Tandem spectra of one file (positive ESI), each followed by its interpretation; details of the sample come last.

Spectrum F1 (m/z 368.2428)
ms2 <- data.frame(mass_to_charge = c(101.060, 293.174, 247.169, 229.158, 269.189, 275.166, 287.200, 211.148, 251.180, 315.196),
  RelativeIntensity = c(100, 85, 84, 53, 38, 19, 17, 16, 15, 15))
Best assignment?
C20H34NO5+; most likely C20H30O5 as [M+NH4]+. No structure assigned. (p = 0.98). Elutes at 589 s.
Ranked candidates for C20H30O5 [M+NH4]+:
  CC1C(=O)C23CC(O)C4C(C)(C(=O)O)CCCC4(C)C2(O)CCC1C3: 12%
  CC1(C(=O)O)CCCC2(C)C1CCC13OC1C1(C(C)(C)O)OC1CC23: 7%
  not listed: 81%
Peaks:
  315.196 = C20H27O3+ loss of 2 H2O + NH3
  293.174 = C17H25O4+ loss of C3H9NO
  287.200 = C19H27O2+ loss of CH7NO3
  275.166 = C17H23O3+ loss of C3H11NO2
  269.189 = C19H25O+ loss of CH9NO4
  251.180 = C19H23+ loss of CH11NO5
  247.169 = C16H23O2+ loss of C4H11NO3
  101.060 = C5H9O2+

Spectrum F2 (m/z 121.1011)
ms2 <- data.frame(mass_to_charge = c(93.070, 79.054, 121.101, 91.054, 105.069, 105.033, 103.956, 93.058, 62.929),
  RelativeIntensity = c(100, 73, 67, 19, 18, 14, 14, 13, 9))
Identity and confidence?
The ion is C9H13+. (p = 1.00). Elutes at 589 s.
Peaks:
  121.101 = C9H13+ precursor
  105.069 = C8H9+ loss of CH4
  93.070 = C7H9+ loss of C2H4
  91.054 = C7H7+ loss of C2H6
  79.054 = C6H7+ loss of C3H6

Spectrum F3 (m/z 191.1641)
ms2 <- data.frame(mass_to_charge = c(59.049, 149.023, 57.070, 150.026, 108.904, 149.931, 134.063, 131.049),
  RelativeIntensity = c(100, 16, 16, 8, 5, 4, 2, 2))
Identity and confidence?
C10H23O3+; most likely C10H22O3 as [M+H]+. No structure assigned. Likely class: Organooxygen compounds. (p = 0.95). Elutes at 592 s.
Ranked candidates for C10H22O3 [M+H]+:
  1-(1-butoxypropan-2-yloxy)propan-2-ol, CCCCOCC(C)OCC(C)O: 17%
  3-(3-butoxypropoxy)propan-1-ol, CCCCOCCCOCCCO (in silico): 3%
  not listed: 80%
Peaks:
  59.049 = C3H7O+ loss of C7H16O2
  57.070 = C4H9+ loss of C6H14O3

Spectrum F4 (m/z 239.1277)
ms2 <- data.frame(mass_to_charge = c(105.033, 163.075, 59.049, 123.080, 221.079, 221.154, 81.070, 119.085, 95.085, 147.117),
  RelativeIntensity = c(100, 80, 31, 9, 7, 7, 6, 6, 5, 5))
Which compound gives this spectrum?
C13H19O4+; most likely C13H18O4 as [M+H]+. No structure assigned. Likely class: Benzene and substituted derivatives. (p = 0.96). Elutes at 592 s.
Ranked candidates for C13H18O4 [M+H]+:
  1-(2-hydroxypropoxy)propan-2-yl benzoate, CC(O)COCC(C)OC(=O)c1ccccc1: 10%
  not listed: 90%
Peaks:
  163.075 = C10H11O2+ loss of C3H8O2
  147.117 = C11H15+ loss of C2H4O4
  123.080 = C8H11O+ loss of C5H8O3
  119.085 = C9H11+ loss of C4H8O4
  105.033 = C7H5O+ loss of C6H14O3
  95.085 = C7H11+ loss of C6H8O4
  81.070 = C6H9+ loss of C7H10O4
  59.049 = C3H7O+ loss of C10H12O3

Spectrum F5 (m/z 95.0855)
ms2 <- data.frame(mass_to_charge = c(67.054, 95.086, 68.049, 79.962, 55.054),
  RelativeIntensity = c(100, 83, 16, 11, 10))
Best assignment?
The ion is C7H11+. (p = 0.99). Elutes at 594 s.
Peaks:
  95.086 = C7H11+ precursor
  67.054 = C5H7+ loss of C2H4
  55.054 = C4H7+ loss of C3H4

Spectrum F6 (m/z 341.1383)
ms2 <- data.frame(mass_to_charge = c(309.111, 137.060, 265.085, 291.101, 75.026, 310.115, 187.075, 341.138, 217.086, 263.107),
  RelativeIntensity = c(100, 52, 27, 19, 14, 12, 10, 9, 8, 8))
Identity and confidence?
The ion is C20H21O5+. (p = 1.00). Elutes at 595 s.
Peaks:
  341.138 = C20H21O5+ precursor
  309.111 = C19H17O4+ loss of CH4O
  291.101 = C19H15O3+ loss of CH6O2
  265.085 = C17H13O3+ loss of C3H8O2
  263.107 = C18H15O2+ loss of C2H6O3
  217.086 = C13H13O3+ loss of C7H8O2
  187.075 = C12H11O2+ loss of C8H10O3
  137.060 = C8H9O2+

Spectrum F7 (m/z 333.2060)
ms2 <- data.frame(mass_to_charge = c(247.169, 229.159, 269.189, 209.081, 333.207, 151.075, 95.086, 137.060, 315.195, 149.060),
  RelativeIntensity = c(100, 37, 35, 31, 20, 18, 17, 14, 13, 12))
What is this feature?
The ion is C20H29O4+. (p = 1.00). Elutes at 595 s.
Peaks:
  333.207 = C20H29O4+ precursor
  315.195 = C20H27O3+ loss of H2O
  269.189 = C19H25O+ loss of CH2O2 + H2O
  247.169 = C16H23O2+ loss of C4H6O2
  229.159 = C16H21O+ loss of C4H8O3
  209.081 = C11H13O4+ loss of C9H16
  151.075 = C9H11O2+ loss of C11H18O2
  149.060 = C9H9O2+ loss of C11H20O2
  137.060 = C8H9O2+ loss of C12H20O2
  95.086 = C7H11+

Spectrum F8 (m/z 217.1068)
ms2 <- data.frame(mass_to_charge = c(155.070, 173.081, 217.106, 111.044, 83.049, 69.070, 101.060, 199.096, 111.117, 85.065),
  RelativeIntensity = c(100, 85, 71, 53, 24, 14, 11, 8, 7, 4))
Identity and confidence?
The ion is C10H17O5+. (p = 0.93). Elutes at 595 s.
Peaks:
  217.106 = C10H17O5+ precursor
  199.096 = C10H15O4+ loss of H2O
  173.081 = C8H13O4+ loss of C2H4O
  155.070 = C8H11O3+ loss of C2H6O2
  111.117 = C8H15+ loss of C2H2O5
  111.044 = C6H7O2+ loss of C4H10O3
  101.060 = C5H9O2+ loss of C5H8O3
  85.065 = C5H9O+ loss of C5H8O4
  83.049 = C5H7O+ loss of C5H10O4
  69.070 = C5H9+ loss of C5H8O5

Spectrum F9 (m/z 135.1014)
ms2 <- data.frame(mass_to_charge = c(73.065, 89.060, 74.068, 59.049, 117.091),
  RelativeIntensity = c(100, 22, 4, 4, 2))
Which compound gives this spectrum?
The ion is C6H15O3+. Likely class: Organooxygen compounds. (p = 1.00). Elutes at 596 s.
Peaks:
  89.060 = C4H9O2+ loss of C2H6O
  73.065 = C4H9O+ loss of C2H6O2

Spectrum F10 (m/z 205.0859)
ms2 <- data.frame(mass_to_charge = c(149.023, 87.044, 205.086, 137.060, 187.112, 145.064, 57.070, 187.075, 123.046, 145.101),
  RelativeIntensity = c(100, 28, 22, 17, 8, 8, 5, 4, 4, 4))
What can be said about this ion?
The ion is C12H13O3+. (p = 0.99). Elutes at 603 s.
Peaks:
  205.086 = C12H13O3+ precursor
  187.075 = C12H11O2+ loss of H2O
  149.023 = C8H5O3+ loss of C4H8
  145.064 = C10H9O+ loss of C2H4O2
  137.060 = C8H9O2+ loss of C4H4O
  87.044 = C4H7O2+ loss of C8H6O
  57.070 = C4H9+ loss of C8H4O3

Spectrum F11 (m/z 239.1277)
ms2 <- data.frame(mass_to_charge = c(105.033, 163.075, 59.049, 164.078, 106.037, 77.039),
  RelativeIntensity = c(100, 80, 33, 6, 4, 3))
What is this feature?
C13H19O4+; most likely C13H18O4 as [M+H]+. No structure assigned. (p = 0.99). Elutes at 603 s.
Ranked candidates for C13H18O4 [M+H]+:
  2-[2-(2-methoxyethoxy)ethoxy]-1-phenylethanone, COCCOCCOCC(=O)c1ccccc1: 14%
  1-(2-hydroxypropoxy)propan-2-yl benzoate, CC(O)COCC(C)OC(=O)c1ccccc1: 9%
  not listed: 77%
Peaks:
  163.075 = C10H11O2+ loss of C3H8O2
  105.033 = C7H5O+ loss of C6H14O3
  59.049 = C3H7O+ loss of C10H12O3

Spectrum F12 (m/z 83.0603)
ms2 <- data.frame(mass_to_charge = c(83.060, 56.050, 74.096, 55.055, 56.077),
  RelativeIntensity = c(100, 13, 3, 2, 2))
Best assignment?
C4H7N2+; most likely C4H6N2 as [M+H]+. No structure assigned. (p = 0.96). Elutes at 604 s.
Ranked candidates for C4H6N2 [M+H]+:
  Fomepizole, Cc1cn[nH]c1: 38%
  4-methylimidazole, Cc1cnc[nH]1: 7%
  not listed: 55%
Peaks:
  83.060 = C4H7N2+ precursor
  56.050 = C3H6N+ loss of HCN

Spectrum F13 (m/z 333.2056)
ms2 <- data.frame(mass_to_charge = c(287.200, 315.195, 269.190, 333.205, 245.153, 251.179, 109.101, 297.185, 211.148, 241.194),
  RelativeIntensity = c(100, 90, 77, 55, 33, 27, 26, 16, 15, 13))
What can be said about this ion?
The ion is C20H29O4+. (p = 1.00). Elutes at 606 s.
Peaks:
  333.205 = C20H29O4+ precursor
  315.195 = C20H27O3+ loss of H2O
  297.185 = C20H25O2+ loss of 2 H2O
  287.200 = C19H27O2+ loss of CH2O2
  269.190 = C19H25O+ loss of CH2O2 + H2O
  251.179 = C19H23+ loss of CH6O4
  245.153 = C16H21O2+ loss of C4H8O2
  241.194 = C18H25+ loss of C2H4O4
  211.148 = C16H19+ loss of C4H10O4
  109.101 = C8H13+

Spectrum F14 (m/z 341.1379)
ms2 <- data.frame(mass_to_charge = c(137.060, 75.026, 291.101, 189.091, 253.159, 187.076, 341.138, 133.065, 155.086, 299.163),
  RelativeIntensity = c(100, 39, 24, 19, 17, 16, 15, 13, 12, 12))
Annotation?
The ion is C20H21O5+. (p = 1.00). Elutes at 606 s.
Peaks:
  341.138 = C20H21O5+ precursor
  291.101 = C19H15O3+ loss of CH6O2
  253.159 = C18H21O+ loss of C2O4
  189.091 = C12H13O2+ loss of C8H8O3
  187.076 = C12H11O2+ loss of C8H10O3
  155.086 = C12H11+ loss of C8H10O5
  137.060 = C8H9O2+
  133.065 = C9H9O+

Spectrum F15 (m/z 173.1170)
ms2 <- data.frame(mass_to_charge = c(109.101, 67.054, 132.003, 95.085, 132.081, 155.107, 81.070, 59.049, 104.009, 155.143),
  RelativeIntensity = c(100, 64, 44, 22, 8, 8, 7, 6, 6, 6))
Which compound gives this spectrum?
C9H17O3+; most likely C9H16O3 as [M+H]+. No structure assigned. (p = 0.97). Elutes at 607 s.
Peaks:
  155.107 = C9H15O2+ loss of H2O
  109.101 = C8H13+ loss of CH2O2 + H2O
  95.085 = C7H11+ loss of C2H6O3
  81.070 = C6H9+ loss of C3H8O3
  67.054 = C5H7+ loss of C4H10O3
  59.049 = C3H7O+ loss of C6H10O2

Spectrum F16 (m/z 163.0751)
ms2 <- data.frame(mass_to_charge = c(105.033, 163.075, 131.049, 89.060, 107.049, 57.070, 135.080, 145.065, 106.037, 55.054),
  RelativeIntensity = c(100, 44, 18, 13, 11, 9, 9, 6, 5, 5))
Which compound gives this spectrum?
The ion is C10H11O2+. (p = 1.00). Elutes at 611 s.
Peaks:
  163.075 = C10H11O2+ precursor
  145.065 = C10H9O+ loss of H2O
  135.080 = C9H11O+ loss of CO
  131.049 = C9H7O+ loss of CH4O
  107.049 = C7H7O+ loss of C3H4O
  105.033 = C7H5O+ loss of C3H6O
  55.054 = C4H7+ loss of C6H4O2

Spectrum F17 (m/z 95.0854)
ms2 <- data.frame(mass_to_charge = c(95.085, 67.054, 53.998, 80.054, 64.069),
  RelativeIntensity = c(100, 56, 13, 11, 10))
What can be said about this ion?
The ion is C7H11+. (p = 0.97). Elutes at 613 s.
Peaks:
  95.085 = C7H11+ precursor
  67.054 = C5H7+ loss of C2H4

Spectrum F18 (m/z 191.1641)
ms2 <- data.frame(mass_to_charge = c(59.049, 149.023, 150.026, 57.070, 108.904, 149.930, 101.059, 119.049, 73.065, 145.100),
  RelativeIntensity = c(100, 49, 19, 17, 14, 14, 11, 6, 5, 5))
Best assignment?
C10H23O3+; most likely C10H22O3 as [M+H]+. No structure assigned. Likely class: Organooxygen compounds. (p = 0.95). Elutes at 614 s.
Ranked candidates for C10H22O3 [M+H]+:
  1-(1-butoxypropan-2-yloxy)propan-2-ol, CCCCOCC(C)OCC(C)O: 17%
  3-(3-butoxypropoxy)propan-1-ol, CCCCOCCCOCCCO (in silico): 3%
  not listed: 80%
Peaks:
  101.059 = C5H9O2+ loss of C5H14O
  73.065 = C4H9O+ loss of C6H14O2
  59.049 = C3H7O+ loss of C7H16O2
  57.070 = C4H9+ loss of C6H14O3

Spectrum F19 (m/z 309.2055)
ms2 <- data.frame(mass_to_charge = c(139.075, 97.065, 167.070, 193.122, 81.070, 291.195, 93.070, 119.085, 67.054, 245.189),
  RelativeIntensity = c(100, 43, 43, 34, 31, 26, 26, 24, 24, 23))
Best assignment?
The ion is C18H29O4+. (p = 1.00). Elutes at 615 s.
Peaks:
  291.195 = C18H27O3+ loss of H2O
  245.189 = C17H25O+ loss of CH2O2 + H2O
  193.122 = C12H17O2+ loss of C6H12O2
  167.070 = C9H11O3+ loss of C9H18O
  139.075 = C8H11O2+ loss of C10H18O2
  119.085 = C9H11+ loss of C9H18O4
  97.065 = C6H9O+
  93.070 = C7H9+
  81.070 = C6H9+
  67.054 = C5H7+

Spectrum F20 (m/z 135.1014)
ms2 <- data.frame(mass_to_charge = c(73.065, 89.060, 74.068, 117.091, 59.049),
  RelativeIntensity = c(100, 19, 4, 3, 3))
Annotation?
The ion is C6H15O3+. Likely class: Organooxygen compounds. (p = 1.00). Elutes at 617 s.
Peaks:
  89.060 = C4H9O2+ loss of C2H6O
  73.065 = C4H9O+ loss of C2H6O2

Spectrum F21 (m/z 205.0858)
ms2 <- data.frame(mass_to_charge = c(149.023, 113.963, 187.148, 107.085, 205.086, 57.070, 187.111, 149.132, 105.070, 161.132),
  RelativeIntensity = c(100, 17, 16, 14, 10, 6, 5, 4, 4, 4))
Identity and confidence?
The ion is C12H13O3+. (p = 0.95). Elutes at 624 s.
Ranked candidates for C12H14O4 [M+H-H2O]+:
  Diethyl phthalate, CCOC(=O)c1ccccc1C(=O)OCC: 29%
  Monobutyl phthalate, CCCCOC(=O)c1ccccc1C(=O)O: 6%
  not listed: 65%
Peaks:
  205.086 = C12H13O3+ precursor
  149.023 = C8H5O3+ loss of C4H8
  107.085 = C8H11+ loss of C4H2O3
  105.070 = C8H9+ loss of C4H4O3
  57.070 = C4H9+ loss of C8H4O3

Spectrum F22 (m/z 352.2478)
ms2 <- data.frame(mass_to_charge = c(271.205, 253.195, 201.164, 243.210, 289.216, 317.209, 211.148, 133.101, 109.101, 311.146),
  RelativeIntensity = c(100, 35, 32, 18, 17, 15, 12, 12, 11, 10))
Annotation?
C20H34NO4+; most likely C20H30O4 as [M+NH4]+. No structure assigned. (p = 0.97). Elutes at 626 s.
Ranked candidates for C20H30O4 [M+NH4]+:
  CC12CCC3(C1)C(=O)CC1C(C)(C(=O)O)CCCC1(C)C3C(O)C2: 6%
  CC12CCOC1C1C(=O)CC3C(C)(C(=O)O)CCCC3(C)C1CC2: 5%
  not listed: 89%
Peaks:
  289.216 = C19H29O2+ loss of CH5NO2
  271.205 = C19H27O+ loss of CH7NO3
  253.195 = C19H25+ loss of CH9NO4
  243.210 = C18H27+ loss of C2H7NO4
  201.164 = C15H21+ loss of C5H13NO4
  133.101 = C10H13+
  109.101 = C8H13+

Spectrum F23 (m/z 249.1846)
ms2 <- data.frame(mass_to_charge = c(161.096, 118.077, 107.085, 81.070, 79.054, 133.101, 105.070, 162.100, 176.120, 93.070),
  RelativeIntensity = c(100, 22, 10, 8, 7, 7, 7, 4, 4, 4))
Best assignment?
The ion is C16H25O2+. Possibly formed in the source. (p = 0.98). Elutes at 630 s.
Peaks:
  161.096 = C11H13O+ loss of C5H12O
  133.101 = C10H13+ loss of C6H12O2
  118.077 = C9H10+•
  107.085 = C8H11+ loss of C8H14O2
  105.070 = C8H9+ loss of C8H16O2
  81.070 = C6H9+ loss of C10H16O2
  79.054 = C6H7+ loss of C10H18O2

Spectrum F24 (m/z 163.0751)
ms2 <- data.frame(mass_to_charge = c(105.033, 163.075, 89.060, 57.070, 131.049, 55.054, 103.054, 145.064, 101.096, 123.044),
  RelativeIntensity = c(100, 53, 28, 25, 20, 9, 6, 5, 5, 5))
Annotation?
The ion is C10H11O2+. (p = 1.00). Elutes at 631 s.
Peaks:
  163.075 = C10H11O2+ precursor
  145.064 = C10H9O+ loss of H2O
  131.049 = C9H7O+ loss of CH4O
  123.044 = C7H7O2+ loss of C3H4
  105.033 = C7H5O+ loss of C3H6O
  103.054 = C8H7+ loss of C2H4O2
  55.054 = C4H7+ loss of C6H4O2

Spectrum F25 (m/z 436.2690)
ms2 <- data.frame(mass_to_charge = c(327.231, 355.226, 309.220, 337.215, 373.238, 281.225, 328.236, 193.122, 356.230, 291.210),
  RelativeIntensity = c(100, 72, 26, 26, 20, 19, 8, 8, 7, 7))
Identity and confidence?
C24H38NO6+; most likely C24H34O6 as [M+NH4]+. No structure assigned. (p = 0.92). Elutes at 633 s.
Ranked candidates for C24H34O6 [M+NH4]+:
  CC(C)C1=CC23CCC4C(C)(C(=O)O)CCCC4(C)C2CC1C(C(=O)O)C3C(=O)O: 41%
  CC(C)C1=CC23CCC4C(C)(C(=O)O)CCCC4(C)C2CC1C(OC=O)C3C(=O)O: 11%
  CC(C)C12C=C3C(CC4C(C)(C(=O)O)CCCC4(C)C3CC1)C(C(=O)O)C2C(=O)O: 7%
  CC(C)C1=CC23CCC4C(C)(C(=O)O)CCCC4(C)C2CC1C(OC=O)C3OC=O: 4%
  O=C(O)C1(CCCCCc2cc(O)c(O)cc2CCCCCC2(C(=O)O)CC2)CC1: 3%
  not listed: 34%
Peaks:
  373.238 = C23H33O4+ loss of CH5NO2
  355.226 = C23H31O3+ loss of CH7NO3
  337.215 = C23H29O2+ loss of CH9NO4
  327.231 = C22H31O2+ loss of C2H7NO4
  309.220 = C22H29O+ loss of C2H9NO5
  291.210 = C22H27+ loss of C2H11NO6
  281.225 = C21H29+ loss of C3H9NO6
  193.122 = C12H17O2+

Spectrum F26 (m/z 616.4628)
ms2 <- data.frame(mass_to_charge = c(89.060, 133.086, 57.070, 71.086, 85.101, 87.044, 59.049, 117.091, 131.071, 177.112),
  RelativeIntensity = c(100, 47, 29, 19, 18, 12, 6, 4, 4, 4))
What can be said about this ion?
C30H66NO11+; most likely C30H62O11 as [M+NH4]+. No structure assigned. Likely class: Organooxygen compounds. (p = 0.97). Elutes at 633 s.
Ranked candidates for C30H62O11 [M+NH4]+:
  CCCCCCCCCCOCCOCCOCCOCCOCCOCCOCCOCCOCCOCCO: 46%
  not listed: 54%
Peaks:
  177.112 = C8H17O4+
  133.086 = C6H13O3+
  131.071 = C6H11O3+
  117.091 = C6H13O2+
  89.060 = C4H9O2+
  87.044 = C4H7O2+
  85.101 = C6H13+
  71.086 = C5H11+
  59.049 = C3H7O+
  57.070 = C4H9+

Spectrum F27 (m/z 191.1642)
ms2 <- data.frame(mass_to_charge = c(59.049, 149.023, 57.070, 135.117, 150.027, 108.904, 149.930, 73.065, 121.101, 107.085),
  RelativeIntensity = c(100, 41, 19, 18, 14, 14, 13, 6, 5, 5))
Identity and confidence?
C10H23O3+; most likely C10H22O3 as [M+H]+. No structure assigned. Likely class: Organooxygen compounds. (p = 0.94). Elutes at 635 s.
Ranked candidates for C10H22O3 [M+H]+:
  1-(1-butoxypropan-2-yloxy)propan-2-ol, CCCCOCC(C)OCC(C)O: 17%
  3-(3-butoxypropoxy)propan-1-ol, CCCCOCCCOCCCO (in silico): 3%
  not listed: 80%
Peaks:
  121.101 = C9H13+ loss of CH10O3
  107.085 = C8H11+ loss of C2H12O3
  73.065 = C4H9O+ loss of C6H14O2
  59.049 = C3H7O+ loss of C7H16O2
  57.070 = C4H9+ loss of C6H14O3

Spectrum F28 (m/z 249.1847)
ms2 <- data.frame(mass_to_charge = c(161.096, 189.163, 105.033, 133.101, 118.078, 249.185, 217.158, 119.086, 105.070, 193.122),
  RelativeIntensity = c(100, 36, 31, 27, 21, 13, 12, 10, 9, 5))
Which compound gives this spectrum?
The ion is C16H25O2+. (p = 1.00). Elutes at 644 s.
Peaks:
  249.185 = C16H25O2+ precursor
  217.158 = C15H21O+ loss of CH4O
  193.122 = C12H17O2+ loss of C4H8
  189.163 = C14H21+ loss of C2H4O2
  161.096 = C11H13O+ loss of C5H12O
  133.101 = C10H13+ loss of C6H12O2
  119.086 = C9H11+ loss of C7H14O2
  118.078 = C9H10+•
  105.070 = C8H9+ loss of C8H16O2
  105.033 = C7H5O+ loss of C9H20O

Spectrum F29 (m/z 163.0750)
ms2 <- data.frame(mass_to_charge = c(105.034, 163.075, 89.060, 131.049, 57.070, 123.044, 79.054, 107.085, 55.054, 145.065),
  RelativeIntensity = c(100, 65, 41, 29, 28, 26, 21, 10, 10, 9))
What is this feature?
The ion is C10H11O2+. (p = 1.00). Elutes at 645 s.
Peaks:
  163.075 = C10H11O2+ precursor
  145.065 = C10H9O+ loss of H2O
  131.049 = C9H7O+ loss of CH4O
  123.044 = C7H7O2+ loss of C3H4
  107.085 = C8H11+ loss of C2O2
  105.034 = C7H5O+ loss of C3H6O
  79.054 = C6H7+ loss of C4H4O2
  55.054 = C4H7+ loss of C6H4O2

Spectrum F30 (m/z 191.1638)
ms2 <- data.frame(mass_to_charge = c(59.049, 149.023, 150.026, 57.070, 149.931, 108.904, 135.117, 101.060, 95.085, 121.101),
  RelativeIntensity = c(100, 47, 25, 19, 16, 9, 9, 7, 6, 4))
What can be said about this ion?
C10H23O3+; most likely C10H22O3 as [M+H]+. No structure assigned. Likely class: Organooxygen compounds. (p = 0.94). Elutes at 646 s.
Ranked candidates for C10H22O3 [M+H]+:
  1-(1-butoxypropan-2-yloxy)propan-2-ol, CCCCOCC(C)OCC(C)O: 17%
  3-(3-butoxypropoxy)propan-1-ol, CCCCOCCCOCCCO (in silico): 3%
  not listed: 80%
Peaks:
  101.060 = C5H9O2+ loss of C5H14O
  95.085 = C7H11+ loss of C3H12O3
  59.049 = C3H7O+ loss of C7H16O2
  57.070 = C4H9+ loss of C6H14O3

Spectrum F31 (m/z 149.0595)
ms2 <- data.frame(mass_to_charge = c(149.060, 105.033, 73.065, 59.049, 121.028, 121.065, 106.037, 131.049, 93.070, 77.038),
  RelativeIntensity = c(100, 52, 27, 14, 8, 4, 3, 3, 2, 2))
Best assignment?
The ion is C9H9O2+. (p = 0.98). Elutes at 660 s.
Peaks:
  149.060 = C9H9O2+ precursor
  131.049 = C9H7O+ loss of H2O
  121.065 = C8H9O+ loss of CO
  121.028 = C7H5O2+ loss of C2H4
  105.033 = C7H5O+ loss of C2H4O
  93.070 = C7H9+ loss of C2O2
  77.038 = C6H5+ loss of C3H4O2

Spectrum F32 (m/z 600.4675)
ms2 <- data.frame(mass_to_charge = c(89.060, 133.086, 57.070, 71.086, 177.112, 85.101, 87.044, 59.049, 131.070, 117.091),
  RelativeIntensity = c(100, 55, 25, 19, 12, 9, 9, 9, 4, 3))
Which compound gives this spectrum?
[M+NH4]+, C30H62O10, CCCCCCCCCCCCOCCOCCOCCOCCOCCOCCOCCOCCOCCO, Polidocanol [level 2] Chain isomers are possible. Compound class: Organic oxygen compounds / Organooxygen compounds. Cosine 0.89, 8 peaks. Elutes at 664 s.
Peaks:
  177.112 = C8H17O4+
  133.086 = C6H13O3+
  117.091 = C6H13O2+
  89.060 = C4H9O2+
  85.101 = C6H13+
  71.086 = C5H11+
  57.070 = C4H9+

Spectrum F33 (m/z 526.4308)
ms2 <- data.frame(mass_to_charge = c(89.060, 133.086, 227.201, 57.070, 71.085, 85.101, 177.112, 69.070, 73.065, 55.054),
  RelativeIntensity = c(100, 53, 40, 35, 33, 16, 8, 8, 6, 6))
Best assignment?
C27H60NO8+; most likely C27H56O8 as [M+NH4]+. No structure assigned. Likely class: Organooxygen compounds. (p = 0.93). Elutes at 668 s.
Ranked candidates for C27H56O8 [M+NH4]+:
  CCCCCCCCCCCCCOCCOCCOCCOCCOCCOCCOCCO: 45%
  CC(C)CCCCCCCCCCOCCOCCOCCOCCOCCOCCOCCO: 8%
  CCCCCCCCCCCOCCOCCOCCOCCOCCOCCOCCOCC (in silico): 4%
  CCCCCCCCCCCCOCC(C)OCCOCCOCCOCCOCCOCCO: 3%
  not listed: 40%
Peaks:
  227.201 = C14H27O2+
  85.101 = C6H13+
  73.065 = C4H9O+
  71.085 = C5H11+
  69.070 = C5H9+
  57.070 = C4H9+
  55.054 = C4H7+

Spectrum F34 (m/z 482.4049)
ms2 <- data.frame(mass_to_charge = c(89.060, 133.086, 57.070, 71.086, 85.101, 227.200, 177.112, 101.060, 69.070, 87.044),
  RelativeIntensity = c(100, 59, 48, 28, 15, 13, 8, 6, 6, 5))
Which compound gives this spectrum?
C25H56NO7+; most likely C25H52O7 as [M+NH4]+. No structure assigned. Likely class: Organooxygen compounds. (p = 0.96). Elutes at 671 s.
Ranked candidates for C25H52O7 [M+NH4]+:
  CCCCCCCCCCCCCOCCOCCOCCOCCOCCOCCO: 30%
  CC(C)CCCCCCCCCCOCCOCCOCCOCCOCCOCCO: 11%
  not listed: 59%
Peaks:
  227.200 = C14H27O2+
  101.060 = C5H9O2+
  87.044 = C4H7O2+
  85.101 = C6H13+
  71.086 = C5H11+
  69.070 = C5H9+
  57.070 = C4H9+

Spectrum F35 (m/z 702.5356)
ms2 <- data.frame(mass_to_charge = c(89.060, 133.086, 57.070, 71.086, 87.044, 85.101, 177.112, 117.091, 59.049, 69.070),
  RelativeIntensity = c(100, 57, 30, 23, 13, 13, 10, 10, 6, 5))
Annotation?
C35H76NO12+; most likely C35H72O12 as [M+NH4]+. No structure assigned. Likely class: Organooxygen compounds. (p = 0.95). Elutes at 673 s.
Ranked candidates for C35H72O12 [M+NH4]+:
  CCCCCCCCCCCCCOCCOCCOCCOCCOCCOCCOCCOCCOCCOCCOCCO: 30%
  CC(C)CCCCCCCCCCOCCOCCOCCOCCOCCOCCOCCOCCOCCOCCOCCO: 8%
  not listed: 62%
Peaks:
  177.112 = C8H17O4+
  133.086 = C6H13O3+
  117.091 = C6H13O2+
  89.060 = C4H9O2+
  87.044 = C4H7O2+
  85.101 = C6H13+
  71.086 = C5H11+
  69.070 = C5H9+
  59.049 = C3H7O+
  57.070 = C4H9+

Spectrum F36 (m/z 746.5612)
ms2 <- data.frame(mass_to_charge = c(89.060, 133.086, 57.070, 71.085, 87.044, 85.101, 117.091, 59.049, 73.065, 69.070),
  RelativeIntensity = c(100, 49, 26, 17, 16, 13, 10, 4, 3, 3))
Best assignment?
C37H80NO13+; most likely C37H76O13 as [M+NH4]+. No structure assigned. Likely class: Organooxygen compounds. (p = 0.97). Elutes at 674 s.
Ranked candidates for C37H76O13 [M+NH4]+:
  CCCCCCCCCCCCCOCCOCCOCCOCCOCCOCCOCCOCCOCCOCCOCCOCCO: 30%
  CC(C)CCCCCCCCCCOCCOCCOCCOCCOCCOCCOCCOCCOCCOCCOCCOCCO: 6%
  not listed: 64%
Peaks:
  133.086 = C6H13O3+
  117.091 = C6H13O2+
  89.060 = C4H9O2+
  87.044 = C4H7O2+
  85.101 = C6H13+
  71.085 = C5H11+
  59.049 = C3H7O+
  57.070 = C4H9+

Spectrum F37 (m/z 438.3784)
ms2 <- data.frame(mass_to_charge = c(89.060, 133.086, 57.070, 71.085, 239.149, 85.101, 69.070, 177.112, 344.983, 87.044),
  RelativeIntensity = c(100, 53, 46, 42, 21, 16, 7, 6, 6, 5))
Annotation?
C23H52NO6+; most likely C23H48O6 as [M+NH4]+. No structure assigned. Likely class: Organooxygen compounds. (p = 0.96). Elutes at 674 s.
Ranked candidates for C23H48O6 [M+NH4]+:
  2-[2-[2-[2-(2-tridecoxyethoxy)ethoxy]ethoxy]ethoxy]ethanol, CCCCCCCCCCCCCOCCOCCOCCOCCOCCO: 30%
  not listed: 70%
Peaks:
  239.149 = C10H23O6+ loss of C13H29N
  87.044 = C4H7O2+
  85.101 = C6H13+
  71.085 = C5H11+
  69.070 = C5H9+
  57.070 = C4H9+

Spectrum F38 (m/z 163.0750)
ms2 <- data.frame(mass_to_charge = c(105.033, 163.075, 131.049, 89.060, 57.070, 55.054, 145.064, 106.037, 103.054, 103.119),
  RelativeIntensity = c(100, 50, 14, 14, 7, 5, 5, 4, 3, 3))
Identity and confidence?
The ion is C10H11O2+. (p = 1.00). Elutes at 677 s.
Peaks:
  163.075 = C10H11O2+ precursor
  145.064 = C10H9O+ loss of H2O
  131.049 = C9H7O+ loss of CH4O
  105.033 = C7H5O+ loss of C3H6O
  55.054 = C4H7+ loss of C6H4O2

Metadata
Listed for the study as a whole: Aspergillaceae sp., Meruliaceae sp.
Acquired on: Q Exactive Plus
Preparation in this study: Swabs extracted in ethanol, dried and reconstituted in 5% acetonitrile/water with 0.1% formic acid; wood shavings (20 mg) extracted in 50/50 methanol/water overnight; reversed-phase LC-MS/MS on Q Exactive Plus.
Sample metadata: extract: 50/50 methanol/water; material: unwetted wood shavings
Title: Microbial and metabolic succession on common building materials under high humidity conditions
